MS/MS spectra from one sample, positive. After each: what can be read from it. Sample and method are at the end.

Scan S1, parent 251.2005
strong (>30%): 71.0858 [C5H11+] 81.0700 [C6H9+] 95.0855 [C7H11+] 99.0804 [C6H11O+] 251.2005 [C16H27O2+ precursor]
medium (5-30%): 67.0546 [C5H7+] 69.0702 [C5H9+] 79.0545 [C6H7+] 93.0698 [C7H9+] 107.0854 [C8H11+] 109.1012 [C8H13+] 119.0855 [C9H11+] 121.1014 [C9H13+] 123.1167 [C9H15+] 135.1167 [C10H15+] 137.0962 [C9H13O+] 141.0909 [C8H13O2+] 151.1119 [C10H15O+] 153.1274 [C10H17O+ (C6H10O lost)] 233.1901 [C16H25O+ (H2O lost)]
weak (<5%): 55.0547 57.0704 83.0493 83.0857 85.0648 91.0543 [C7H7+] 97.0647 117.0910 127.1117 131.0853 133.1010 149.1325 [C11H17+] 159.1165 173.1331 177.1269 215.1800
Ion formula C16H27O2+; adduct and structure open. Estimated probability 1.00. Retention 5.5 min.

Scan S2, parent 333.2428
strong (>30%): 67.0546 [C5H7+] 69.0698 [C5H9+] 79.0546 [C6H7+] 81.0701 [C6H9+] 91.0544 [C7H7+] 93.0699 [C7H9+] 95.0854 [C7H11+] 105.0699 [C8H9+] 107.0850 [C8H11+] 119.0855 [C9H11+] 121.1003 [C9H13+] 131.0850 [C10H11+] 133.1010 [C10H13+] 135.1161 [C10H15+] 145.1004 [C11H13+] 147.1159 [C11H15+] 159.1163 [C12H15+] 161.1317 [C12H17+] 173.1315 [C13H17+] 175.1469 241.1935 305.2256
medium (5-30%): 55.0545 [C4H7+] 57.0338 [C3H5O+] 57.0701 [C4H9+] 79.0582 83.0493 [C5H7O+] 83.0856 [C6H11+] 109.1011 [C8H13+] 117.0696 [C9H9+] 129.0543 [C6H9O3+] 171.1157 185.1322 [C14H17+] 199.1473 [C15H19+] 233.0754 259.2043
Ion formula C21H33O3+; adduct and structure open. Estimated probability 0.99. Retention 5.5 min.

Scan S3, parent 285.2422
strong (>30%): 57.0704 [C4H9+] 71.0858 [C5H11+] 95.0855 [C7H11+] 285.2424 [C17H33O3+ precursor]
medium (5-30%): 55.0547 [C4H7+] 57.0340 [C3H5O+] 67.0546 [C5H7+] 69.0702 [C5H9+] 81.0700 [C6H9+] 83.0856 [C6H11+] 85.1013 [C6H13+] 89.0597 97.1012 [C7H13+] 103.0752 [C5H11O2+] 109.1012 [C8H13+] 111.1169 [C8H15+] 123.1168 [C9H15+] 211.2055 [C14H27O+ (C3H6O2 lost)] 229.2161 [C14H29O2+ (C3H4O lost)]
weak (<5%): 75.0440 79.0542 85.0649 [C5H9O+] 93.0697 [C7H9+] 99.1167 [C7H15+] 117.0911 [C6H13O2+] 131.1062 [C7H15O2+] 137.1326 [C10H17+] 145.1221 149.1329 151.1482 [C11H19+] 193.1951 [C14H25+ (C3H8O3 lost)] 209.1903 247.2275 [C14H31O3+ (C3H2 lost)]
[M+H-H2O]+ of MG 14:0, C17H34O4; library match, given at the level the spectrum supports. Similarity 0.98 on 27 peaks. Retention 5.6 min.

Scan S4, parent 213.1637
strong (>30%): 171.1168 [C13H15+ (C3H6 lost)] 213.1637 [C16H21+ precursor]
medium (5-30%): 117.0697 [C9H9+ (C7H12 lost)] 129.0700 [C10H9+ (C6H12 lost)] 131.0857 [C10H11+ (C6H10 lost)] 141.0547 143.0856 [C11H11+ (C5H10 lost)] 145.1009 [C11H13+ (C5H8 lost)] 157.1011 [C12H13+ (C4H8 lost)] 185.1326 [C14H17+ (C2H4 lost)]
weak (<5%): 55.0545 [C4H7+] 73.0650 85.9562 91.0541 [C7H7+] 93.0696 [C7H9+] 97.0647 105.0705 [C8H9+] 119.0857 [C9H11+ (C7H10 lost)] 133.1009 [C10H13+ (C6H8 lost)] 139.0391 147.1165 [C11H15+ (C5H6 lost)]
Ion formula C16H21+; adduct and structure open. Estimated probability 1.00. Retention 5.3 min.

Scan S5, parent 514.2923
strong (>30%): 104.1069 [C5H14NO+] 184.0732 [C5H15NO4P+]
medium (5-30%): 86.0964 [C5H12N+] 124.9994 [C2H6O4P+] 514.2912 [C26H45NO7P+ precursor]
weak (<5%): 60.0812 [C3H10N+] 66.9282 89.0599 89.9293 99.0441 172.9919 214.9734 496.2829
Lipid: LPC 18:5 (C26H44NO7P, [M+H]+). Retention 5.4 min.

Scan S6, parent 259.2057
strong (>30%): 241.1954 [C18H25+ (H2O lost)] 259.2054 [C18H27O+ precursor]
medium (5-30%): 81.0700 [C6H9+] 91.0542 [C7H7+] 105.0699 [C8H9+] 117.0697 [C9H9+] 119.0853 [C9H11+] 131.0856 [C10H11+] 133.1010 [C10H13+] 143.0855 [C11H11+] 145.1011 [C11H13+] 147.1166 [C11H15+] 159.1171 [C12H15+] 161.1324 [C12H17+ (C6H10O lost)] 171.1165 [C13H15+ (C5H12O lost)] 173.1323 [C13H17+ (C5H10O lost)] 175.1479 [C13H19+ (C5H8O lost)] 185.1325 [C14H17+ (C4H10O lost)] 199.1474 [C15H19+ (C3H8O lost)]
weak (<5%): 66.0875 67.0546 [C5H7+] 84.0855 95.0855 [C7H11+] 109.1008 [C8H13+] 135.1168 [C10H15+] 161.0705 215.1790 [C16H23+ (C2H4O lost)]
Ion formula C18H27O+; adduct and structure open. Estimated probability 1.00. Retention 5.4 min.

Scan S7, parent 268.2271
strong (>30%): 57.0704 [C4H9+] 67.0546 [C5H7+] 81.0700 [C6H9+] 85.0649 [C5H9O+] 95.0855 [C7H11+] 109.1011 [C8H13+] 251.2005 [C16H27O2+ (NH3 lost)]
medium (5-30%): 55.0547 [C4H7+] 69.0702 [C5H9+] 71.0495 [C4H7O+] 79.0545 [C6H7+] 83.0490 [C5H7O+] 83.0856 [C6H11+] 91.0544 [C7H7+] 93.0699 [C7H9+] 97.0649 [C6H9O+] 99.0801 [C6H11O+] 105.0702 [C8H9+] 107.0857 [C8H11+] 111.0803 [C7H11O+] 121.1011 [C9H13+] 123.1165 [C9H15+] 125.0959 [C8H13O+] 133.1014 [C10H13+] 135.1167 [C10H15+] 147.1167 [C11H15+] 149.1328 [C11H17+] 151.1123 [C10H15O+] 161.1325 167.1435 [C11H19O+] 181.1587 [C12H21O+ (C4H9NO lost)] 205.1949 [C15H25+ (CH5NO2 lost)] 215.1794 [C16H23+ (2 H2O + NH3 lost)] 223.2050 [C15H27O+ (CH3NO lost)] 233.1905 [C16H25O+ (H2O + NH3 lost)] 268.2267 [C16H30NO2+ precursor]
Ion formula C16H30NO2+; adduct and structure open. Estimated probability 0.97. Retention 5.4 min.

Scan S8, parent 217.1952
strong (>30%): 119.0853 [C9H11+ (C7H14 lost)] 133.1010 [C10H13+ (C6H12 lost)] 161.1326 [C12H17+ (C4H8 lost)] 217.1951 [C16H25+ precursor]
medium (5-30%): 55.0547 [C4H7+] 57.0704 [C4H9+] 67.0546 [C5H7+] 69.0701 [C5H9+] 79.0543 [C6H7+] 80.9481 81.0699 [C6H9+] 83.0860 [C6H11+] 91.0539 [C7H7+] 93.0699 [C7H9+] 95.0855 [C7H11+] 105.0702 [C8H9+] 107.0856 [C8H11+] 109.1014 [C8H13+] 121.1011 [C9H13+ (C7H12 lost)] 123.1168 [C9H15+ (C7H10 lost)] 135.1167 [C10H15+ (C6H10 lost)] 147.1164 [C11H15+ (C5H10 lost)] 149.1327 [C11H17+ (C5H8 lost)] 157.1006 175.1478 [C13H19+ (C3H6 lost)] 199.1113
weak (<5%): 117.0695 [C9H9+]
Ion formula C16H25+; adduct and structure open. Estimated probability 1.00. Retention 5.3 min.

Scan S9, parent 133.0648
strong (>30%): 105.0699 [C8H9+ (CO lost)] 133.0648 [C9H9O+ precursor]
medium (5-30%): 79.0544 [C6H7+ (C3H2O lost)] 91.0543 [C7H7+ (C2H2O lost)] 103.0542 [C8H7+ (CH2O lost)] 123.0804
weak (<5%): 53.0391 89.0597 95.0490
Ion formula C9H9O+; adduct and structure open. Class: Benzene and substituted derivatives. Estimated probability 1.00. Retention 5.3 min.

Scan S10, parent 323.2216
strong (>30%): 133.1011 [C10H13+] 147.1167 [C11H15+] 171.1167 [C13H15+] 189.1636 [C14H21+] 203.1794 [C15H23+] 213.1636 [C16H21+] 231.1743 [C16H23O+ (C3H8O3 lost)]
medium (5-30%): 67.0545 [C5H7+] 79.0544 [C6H7+] 81.0700 [C6H9+] 91.0542 [C7H7+] 93.0699 [C7H9+] 95.0855 [C7H11+] 105.0698 [C8H9+] 107.0854 [C8H11+] 109.1011 [C8H13+] 117.0697 [C9H9+] 119.0855 [C9H11+] 121.1011 [C9H13+] 129.0698 [C10H9+] 131.0856 [C10H11+] 135.0804 [C9H11O+] 135.1167 [C10H15+] 143.0853 [C11H11+] 145.1012 [C11H13+] 147.0804 [C10H11O+] 157.1011 [C12H13+] 159.1169 [C12H15+] 161.1323 [C12H17+] 175.1117 [C12H15O+] 185.1324 187.1480 [C14H19+] 189.1279 [C13H17O+] 203.1430 [C14H19O+] 249.1847 [C16H25O2+ (C3H6O2 lost)] 323.2208 [C19H31O4+ precursor]
Ion formula C19H31O4+; adduct and structure open. Estimated probability 1.00. Retention 5.4 min.

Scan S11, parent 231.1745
strong (>30%): 213.1637 [C16H21+ (H2O lost)] 231.1743 [C16H23O+ precursor]
medium (5-30%): 91.0543 [C7H7+] 105.0696 [C8H9+] 117.0698 [C9H9+] 119.0856 [C9H11+] 121.1008 [C9H13+] 131.0855 [C10H11+] 133.1008 [C10H13+ (C6H10O lost)] 145.1012 [C11H13+ (C5H10O lost)] 146.1044 147.0805 [C10H11O+ (C6H12 lost)] 147.1166 [C11H15+ (C5H8O lost)] 157.1009 [C12H13+ (C4H10O lost)] 171.1161 [C13H15+ (C3H8O lost)]
weak (<5%): 67.0546 [C5H7+] 69.0704 [C5H9+] 79.0546 [C6H7+] 81.0699 [C6H9+] 84.9600 86.0602 93.0698 [C7H9+] 95.0856 [C7H11+] 99.0440 107.0856 [C8H11+] 109.1011 [C8H13+] 129.0696 [C10H9+] 135.1168 [C10H15+ (C6H8O lost)] 143.0854 [C11H11+ (C5H12O lost)] 149.0958 [C10H13O+ (C6H10 lost)] 159.1167 [C12H15+ (C4H8O lost)] 161.1327 [C12H17+ (C4H6O lost)] 185.1320 [C14H17+ (C2H6O lost)] 187.1484 [C14H19+ (C2H4O lost)] 189.1268 [C13H17O+ (C3H6 lost)] 203.1787 [C15H23+ (CO lost)]
Ion formula C16H23O+; adduct and structure open. Estimated probability 1.00. Retention 5.3 min.

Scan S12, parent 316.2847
strong (>30%): 81.0700 [C6H9+] 87.0441 [C4H7O2+] 95.0853 [C7H11+] 256.2636 [C16H34NO+ (C2H4O2 lost)] 316.2817 [C18H38NO3+ precursor]
medium (5-30%): 57.0702 [C4H9+] 69.0704 [C5H9+] 71.0858 [C5H11+] 83.0856 [C6H11+] 97.1015 [C7H13+] 109.1010 [C8H13+] 111.1170 [C8H15+] 133.1010 [C10H13+] 263.2375 [C18H31O+ (2 H2O + NH3 lost)] 283.1598 293.7572
Ion formula C18H38NO3+; adduct and structure open. Estimated probability 0.99. Retention 5.5 min.

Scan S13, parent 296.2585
strong (>30%): 57.0704 [C4H9+] 67.0546 [C5H7+] 69.0702 [C5H9+] 81.0700 [C6H9+] 93.0699 [C7H9+] 95.0855 [C7H11+] 109.1012 [C8H13+] 121.1012 [C9H13+] 123.1169 [C9H15+] 135.1169 [C10H15+] 261.2216 [C18H29O+ (H2O + NH3 lost)] 279.2316 [C18H31O2+ (NH3 lost)] 296.2593 [C18H34NO2+ precursor]
medium (5-30%): 55.0547 [C4H7+] 71.0858 [C5H11+] 79.0544 [C6H7+] 83.0856 [C6H11+] 85.0646 [C5H9O+] 97.0647 [C6H9O+] 97.1012 [C7H13+] 99.0803 [C6H11O+] 107.0856 [C8H11+] 119.0854 [C9H11+] 127.1118 [C8H15O+] 133.1010 [C10H13+] 137.1325 [C10H17+] 139.1116 [C9H15O+] 141.1271 [C9H17O+] 147.1171 [C11H15+] 149.1326 [C11H17+] 161.1322 [C12H17+] 163.1481 [C12H19+] 167.1429 [C11H19O+] 169.1216 [C10H17O2+] 173.1322 243.2097 [C18H27+ (2 H2O + NH3 lost)]
Ion formula C18H34NO2+; adduct and structure open. Estimated probability 1.00. Retention 5.4 min.

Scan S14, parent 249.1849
strong (>30%): 79.0544 [C6H7+] 93.0699 [C7H9+] 107.0855 [C8H11+] 121.1011 [C9H13+] 133.1011 [C10H13+] 135.1168 [C10H15+] 147.1169 [C11H15+] 189.1635 [C14H21+ (C2H4O2 lost)] 249.1849 [C16H25O2+ precursor]
medium (5-30%): 55.0546 [C4H7+] 67.0545 [C5H7+] 69.0700 [C5H9+] 81.0699 [C6H9+] 83.0856 [C6H11+] 91.0543 [C7H7+] 95.0854 [C7H11+] 105.0699 [C8H9+] 109.1012 [C8H13+] 119.0856 [C9H11+] 131.0857 [C10H11+] 145.1007 [C11H13+] 149.1324 [C11H17+] 157.1010 161.0959 [C11H13O+ (C5H12O lost)] 161.1327 [C12H17+ (C4H8O2 lost)] 171.1169 [C13H15+ (C3H10O2 lost)] 175.1118 [C12H15O+ (C4H10O lost)] 179.1068 [C11H15O2+ (C5H10 lost)] 189.1273 [C13H17O+ (C3H8O lost)] 193.1231 [C12H17O2+ (C4H8 lost)] 203.1433 [C14H19O+ (C2H6O lost)] 207.1384 [C13H19O2+ (C3H6 lost)] 213.1642 [C16H21+ (2 H2O lost)] 231.1739 [C16H23O+ (H2O lost)]
weak (<5%): 109.0646 [C7H9O+] 149.0963 [C10H13O+]
Ion formula C16H25O2+; adduct and structure open. Estimated probability 1.00. Retention 5.4 min.

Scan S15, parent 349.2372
strong (>30%): 131.0856 [C10H11+] 173.1327 [C13H17+] 215.1795 [C16H23+] 229.1952 [C17H25+] 239.1794 [C18H23+] 257.1900 [C18H25O+ (C3H8O3 lost)] 349.2380 [C21H33O4+ precursor]
medium (5-30%): 67.0545 [C5H7+] 79.0545 [C6H7+] 81.0700 [C6H9+] 91.0542 [C7H7+] 93.0699 [C7H9+] 95.0854 [C7H11+] 105.0696 [C8H9+] 107.0854 [C8H11+] 109.1014 [C8H13+] 117.0698 [C9H9+] 119.0856 [C9H11+] 121.1011 [C9H13+] 129.0697 [C10H9+] 133.1011 [C10H13+] 135.1168 [C10H15+] 143.0857 [C11H11+] 145.1012 [C11H13+] 147.1171 [C11H15+] 157.1013 [C12H13+] 159.1168 [C12H15+] 161.1323 [C12H17+] 169.1016 [C13H13+] 175.1481 [C13H19+] 183.1163 [C14H15+] 187.1478 [C14H19+] 197.1323 201.1273 [C14H17O+] 213.1640 [C16H21+] 275.2012 [C18H27O2+ (C3H6O2 lost)]
Ion formula C21H33O4+; adduct and structure open. Estimated probability 1.00. Retention 5.3 min.

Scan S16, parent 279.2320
strong (>30%): 57.0704 [C4H9+] 67.0546 [C5H7+] 69.0338 [C4H5O+] 69.0701 [C5H9+] 81.0701 [C6H9+] 83.0493 [C5H7O+] 93.0698 [C7H9+] 95.0855 [C7H11+] 107.0855 [C8H11+] 109.1011 [C8H13+] 121.1012 [C9H13+] 129.0545 133.0648 [C9H9O+] 279.2316 [C18H31O2+ precursor]
medium (5-30%): 55.0548 [C4H7+] 57.0341 [C3H5O+] 71.0858 [C5H11+] 79.0544 [C6H7+] 81.0337 [C5H5O+] 83.0855 [C6H11+] 97.1009 [C7H13+] 99.0441 [C5H7O2+] 105.0698 [C8H9+] 111.0440 [C6H7O2+] 123.1169 [C9H15+] 127.1115 [C8H15O+] 131.0853 [C10H11+] 135.0802 [C9H11O+] 135.1167 [C10H15+] 137.1325 [C10H17+] 141.1270 [C9H17O+] 147.1163 [C11H15+] 151.0751 [C9H11O2+] 204.0441 261.2221 [C18H29O+ (H2O lost)] 262.2245
Ion formula C18H31O2+; adduct and structure open. Estimated probability 1.00. Retention 5.5 min.

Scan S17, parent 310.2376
strong (>30%): 292.2269 [C18H30NO2+ (H2O lost)] 293.2110 [C18H29O3+ (NH3 lost)]
medium (5-30%): 71.0858 [C5H11+] 81.0700 [C6H9+] 93.0697 [C7H9+] 95.0856 [C7H11+] 99.0804 [C6H11O+] 107.0855 [C8H11+] 170.1171 [C9H16NO2+] 275.2005 [C18H27O2+ (H2O + NH3 lost)]
weak (<5%): 55.0548 57.0703 67.0546 [C5H7+] 69.0702 79.0543 83.0857 91.0541 97.1011 105.0698 107.0491 109.1012 121.0647 123.1168 124.1119 125.0963 133.1012 135.0802 135.1163 149.1326 153.0907 159.1168 163.1120 165.1269 [C11H17O+] 177.1269 195.1376 247.2064
Ion formula C18H32NO3+; adduct and structure open. Estimated probability 1.00. Retention 5.5 min.

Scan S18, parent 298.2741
strong (>30%): 57.0703 [C4H9+] 67.0546 [C5H7+] 69.0702 [C5H9+] 71.0858 [C5H11+] 81.0700 [C6H9+] 83.0856 [C6H11+] 95.0855 [C7H11+] 97.1012 [C7H13+] 109.1010 [C8H13+] 111.1169 [C8H15+] 123.1167 [C9H15+] 133.1012 [C10H13+] 155.1428 [C10H19O+] 245.2263 [C18H29+ (2 H2O + NH3 lost)] 263.2372 [C18H31O+ (H2O + NH3 lost)] 298.2744 [C18H36NO2+ precursor]
medium (5-30%): 55.0547 [C4H7+] 85.1013 [C6H13+] 93.0698 [C7H9+] 105.0699 [C8H9+] 107.0856 [C8H11+] 119.0854 [C9H11+] 121.1010 [C9H13+] 134.0681 135.1166 [C10H15+] 137.1326 [C10H17+] 141.1273 [C9H17O+] 147.1165 [C11H15+] 151.1123 [C10H15O+] 161.1325 [C12H17+] 163.1481 [C12H19+] 165.1271 175.1479 179.1428 253.2526 [C17H33O+ (CH3NO lost)] 281.2468 [C18H33O2+ (NH3 lost)]
Ion formula C18H36NO2+; adduct and structure open. Estimated probability 1.00. Retention 5.4 min.

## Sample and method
Source given for the study: environmental samples
Instrument: Q Exactive
Preparation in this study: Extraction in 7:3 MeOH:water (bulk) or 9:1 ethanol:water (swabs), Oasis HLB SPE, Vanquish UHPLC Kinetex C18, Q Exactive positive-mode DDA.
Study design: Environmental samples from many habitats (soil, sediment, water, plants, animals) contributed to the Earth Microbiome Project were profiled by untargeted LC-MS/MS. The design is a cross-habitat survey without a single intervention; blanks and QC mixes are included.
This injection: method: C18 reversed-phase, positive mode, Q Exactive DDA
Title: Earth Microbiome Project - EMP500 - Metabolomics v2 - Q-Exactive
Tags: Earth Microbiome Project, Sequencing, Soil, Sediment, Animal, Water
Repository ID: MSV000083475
